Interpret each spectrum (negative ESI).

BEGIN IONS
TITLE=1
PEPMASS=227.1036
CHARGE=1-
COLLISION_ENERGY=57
227.104 100 precursor
183.113 53 C9H15N2O2-
82.029 18 C4H4NO-
127.087 12 C6H11N2O-
112.040 5 C5H6NO2-
116.071 4 C5H10NO2-
70.029 3 C3H4NO-
END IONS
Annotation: Composition C10H15N2O4-; not identified further. Likely class: Carboxylic acids and derivatives. RT 2.0 min.

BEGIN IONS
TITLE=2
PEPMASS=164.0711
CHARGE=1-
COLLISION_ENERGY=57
147.044 100 C9H7O2-
164.071 81 precursor
72.008 26 C2H2NO2-
138.956 13
57.034 11 C3H5O-
118.082 11
END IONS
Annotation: Composition C9H10NO2-; not identified further. RT 2.1 min.

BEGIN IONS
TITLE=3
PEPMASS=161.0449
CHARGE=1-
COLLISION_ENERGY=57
99.044 100 C5H7O2-
87.008 92 C3H3O3-
57.034 89 C3H5O-
161.045 51 precursor
101.024 40 C4H5O3-
59.013 17 C2H3O2-
97.986 7
128.858 7
END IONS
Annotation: Composition C6H9O5-; not identified further. RT 1.8 min.

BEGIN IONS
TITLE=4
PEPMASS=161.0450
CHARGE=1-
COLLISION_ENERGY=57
99.044 100 C5H7O2-
57.034 99 C3H5O-
101.024 35 C4H5O3-
161.045 32 precursor
59.013 24 C2H3O2-
87.008 16 C3H3O3-
END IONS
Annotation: Composition C6H9O5-; not identified further. Likely class: Fatty Acyls. RT 1.8 min.

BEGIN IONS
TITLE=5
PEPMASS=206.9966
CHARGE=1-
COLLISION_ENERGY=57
80.964 100 HO3S-
125.023 9 C6H5O3-
END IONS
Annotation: Composition C6H7O6S-; not identified further. RT 2.1 min.

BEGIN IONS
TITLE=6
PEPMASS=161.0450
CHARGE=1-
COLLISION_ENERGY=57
99.044 100 C5H7O2-
57.034 96 C3H5O-
101.023 32 C4H5O3-
87.008 32
161.045 30 precursor
71.013 25
73.029 19 C3H5O2-
59.013 16 C2H3O2-
85.028 11
116.928 11
END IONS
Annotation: [M-H]- of C6H10O5. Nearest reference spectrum Meglutol, CC(O)(CC(=O)O)CC(=O)O; the fit is partial, so an isomer is as likely. RT 2.0 min.

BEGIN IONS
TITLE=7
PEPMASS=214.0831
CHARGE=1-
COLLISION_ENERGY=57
170.056 100 C6H8N3O3-
111.019 21 C4H3N2O2-
153.029 11 C6H5N2O3-
115.934 8
END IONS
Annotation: C8H12N3O4-; most likely C8H13N3O4 as [M-H]-. No structure assigned. RT 2.0 min.

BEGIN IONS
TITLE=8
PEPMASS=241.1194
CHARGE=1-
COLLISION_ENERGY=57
241.119 100 precursor
197.129 40 C10H17N2O2-
82.029 14 C4H4NO-
141.103 9 C7H13N2O-
130.086 5 C6H12NO2-
112.040 4 C5H6NO2-
127.051 3 C5H7N2O2-
70.029 3 C3H4NO-
84.044 3 C4H6NO-
END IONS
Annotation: C11H17N2O4-; most likely C11H18N2O4 as [M-H]-. No structure assigned. Likely class: Carboxylic acids and derivatives. RT 1.7 min.
Structure candidates for C11H18N2O4 [M-H]-, most likely first: 0.41 Pyroglutamylleucine, CC(C)CC(NC(=O)C1CCC(=O)N1)C(=O)O; 0.28 PyroglutamylIsoleucine, CCC(C)C(NC(=O)C1CCC(=O)N1)C(=O)O; 0.05 2-[(5-oxopyrrolidine-2-carbonyl)amino]hexanoic acid, CCCCC(NC(=O)C1CCC(=O)N1)C(=O)O; 0.26 other

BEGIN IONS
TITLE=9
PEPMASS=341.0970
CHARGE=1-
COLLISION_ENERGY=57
112.985 100 C2F3O2-
68.995 96 CF3-
178.883 17
297.771 16
80.017 15
54.001 15
END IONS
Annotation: Composition C12H16F3N2O6-; not identified further. Likely class: Carboxylic acids and derivatives. This ion alone may not settle the call. RT 1.9 min.

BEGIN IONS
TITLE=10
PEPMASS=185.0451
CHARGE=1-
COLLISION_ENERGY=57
185.045 100 precursor
111.008 64 C5H3O3-
125.024 45 C6H5O3-
99.044 44 C5H7O2-
74.024 34
113.024 30 C5H5O3-
167.034 30 C8H7O4-
85.028 26 C4H5O2-
55.018 19 C3H3O-
100.003 19
END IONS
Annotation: Precursor ion composition C8H9O5-; no structure assigned. RT 2.0 min.

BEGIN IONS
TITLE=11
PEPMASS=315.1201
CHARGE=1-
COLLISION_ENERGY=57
315.120 100 precursor
128.035 52 C5H6NO3-
168.066 34 C8H10NO3-
102.055 17 C4H8NO2-
186.076 12 C8H12NO4-
146.045 10 C5H8NO4-
87.008 9 C3H3O3-
140.059 8
271.131 8
142.087 7 C7H12NO2-
END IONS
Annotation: Composition C13H19N2O7-; not identified further. RT 2.1 min.

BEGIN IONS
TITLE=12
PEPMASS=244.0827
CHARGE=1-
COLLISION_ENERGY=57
200.093 100 C9H14NO4-
156.103 45 C8H14NO2-
116.071 22 C5H10NO2-
182.083 16
155.083 10
END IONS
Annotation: C10H14NO6-; most likely C10H15NO6 as [M-H]-. No structure assigned. Likely class: Carboxylic acids and derivatives. RT 1.9 min.

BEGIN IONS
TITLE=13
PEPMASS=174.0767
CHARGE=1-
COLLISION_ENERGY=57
72.045 100 C3H6NO-
118.050 63 C4H8NO3-
174.077 44 precursor
156.066 20 C7H10NO3-
112.039 18 C5H6NO2-
130.087 12 C6H12NO2-
98.060 9 C5H8NO-
98.024 6 C4H4NO2-
116.928 5
58.029 4 C2H4NO-
END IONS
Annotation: Composition C7H12NO4-; not identified further. RT 2.0 min.

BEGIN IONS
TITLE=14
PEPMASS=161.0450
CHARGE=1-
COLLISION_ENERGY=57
99.044 100 C5H7O2-
57.034 91 C3H5O-
101.024 31 C4H5O3-
161.045 29 precursor
59.013 22 C2H3O2-
87.008 13 C3H3O3-
END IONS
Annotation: Composition C6H9O5-; not identified further. Likely class: Fatty Acyls. RT 1.9 min.

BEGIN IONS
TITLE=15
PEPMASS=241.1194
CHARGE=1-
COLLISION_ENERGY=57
241.119 100 precursor
197.129 43 C10H17N2O2-
82.029 17 C4H4NO-
141.103 11 C7H13N2O-
88.040 9 C3H6NO2-
130.086 4 C6H12NO2-
112.040 3 C5H6NO2-
95.864 3
112.973 3
END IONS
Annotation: C11H17N2O4-; most likely C11H18N2O4 as [M-H]-. No structure assigned. Likely class: Carboxylic acids and derivatives. RT 1.8 min.
Structure candidates for C11H18N2O4 [M-H]-, most likely first: 0.28 Pyroglutamylleucine, CC(C)CC(NC(=O)C1CCC(=O)N1)C(=O)O; 0.10 PyroglutamylIsoleucine, CCC(C)C(NC(=O)C1CCC(=O)N1)C(=O)O; 0.62 other

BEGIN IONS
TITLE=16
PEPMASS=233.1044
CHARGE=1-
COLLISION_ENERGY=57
233.104 100 precursor
153.066 54 C7H9N2O2-
125.035 22 C5H5N2O2-
67.029 17 C3H3N2-
165.066 8 C8H9N2O2-
167.046 7
97.040 7 C4H5N2O-
151.051 5 C7H7N2O2-
81.045 5 C4H5N2-
190.098 5 C10H12N3O-
END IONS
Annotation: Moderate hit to Cyclo(his-pro), O=C1NC(Cc2cnc[nH]2)C(=O)N2CCCC12; C11H14N4O2 as [M-H]-. The formula is firmer than the structure. RT 2.1 min.

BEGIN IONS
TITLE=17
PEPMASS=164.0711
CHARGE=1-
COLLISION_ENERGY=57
147.045 100 C9H7O2-
164.071 56 precursor
72.008 32 C2H2NO2-
79.100 9
55.996 8
END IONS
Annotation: C9H10NO2-; most likely C9H11NO2 as [M-H]-. No structure assigned. RT 2.0 min.
Structure candidates for C9H11NO2 [M-H]-, most likely first: 0.39 Phenylalanine, NC(Cc1ccccc1)C(=O)O; 0.61 other

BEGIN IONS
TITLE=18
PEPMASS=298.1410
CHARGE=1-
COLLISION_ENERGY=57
298.141 100 precursor
88.039 69 C3H6NO2-
209.093 23 C10H13N2O3-
127.050 8 C5H7N2O2-
166.087 5 C9H12NO2-
254.151 5 C12H20N3O3-
155.081 5 C7H11N2O2-
82.029 5 C4H4NO-
165.102 5 C9H13N2O-
126.043 4
END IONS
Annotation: Composition C13H20N3O5-; not identified further. RT 2.1 min.

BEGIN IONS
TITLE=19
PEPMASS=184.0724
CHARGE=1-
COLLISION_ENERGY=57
113.035 100 C4H5N2O2-
125.035 96 C5H5N2O2-
184.072 51 precursor
97.040 18 C4H5N2O-
99.019 17 C3H3N2O2-
86.961 14
111.020 14 C4H3N2O2-
128.837 13
END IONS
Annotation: C7H10N3O3-; most likely C7H11N3O3 as [M-H]-. No structure assigned. Likely class: Carboxylic acids and derivatives. RT 2.0 min.
Structure candidates for C7H11N3O3 [M-H]-, most likely first: 0.15 3-[(2S)-3,6-dioxopiperazin-2-yl]propanamide, NC(=O)CCC1NC(=O)CNC1=O (in silico); 0.03 2-(5-methyl-3,6-dioxopiperazin-2-yl)acetamide, CC1NC(=O)C(CC(N)=O)NC1=O; 0.82 other

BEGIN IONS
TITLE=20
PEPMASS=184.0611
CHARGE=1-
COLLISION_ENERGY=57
94.029 100 C5H4NO-
122.024 77 C6H4NO2-
124.040 56 C6H6NO2-
184.061 51 precursor
136.040 18 C7H6NO2-
108.045 16 C6H6NO-
162.008 9
66.034 8 C4H4N-
116.002 7
END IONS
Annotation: Composition C8H10NO4-; not identified further. RT 1.8 min.

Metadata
Acquired on: Thermo Q Exactive HF hybrid Orbitrap
Run type: medium control
Medium: Brain Heart Infusion
Treatment: Lidocaine
Material: bacterial growth medium
Dose: 20 µM
Data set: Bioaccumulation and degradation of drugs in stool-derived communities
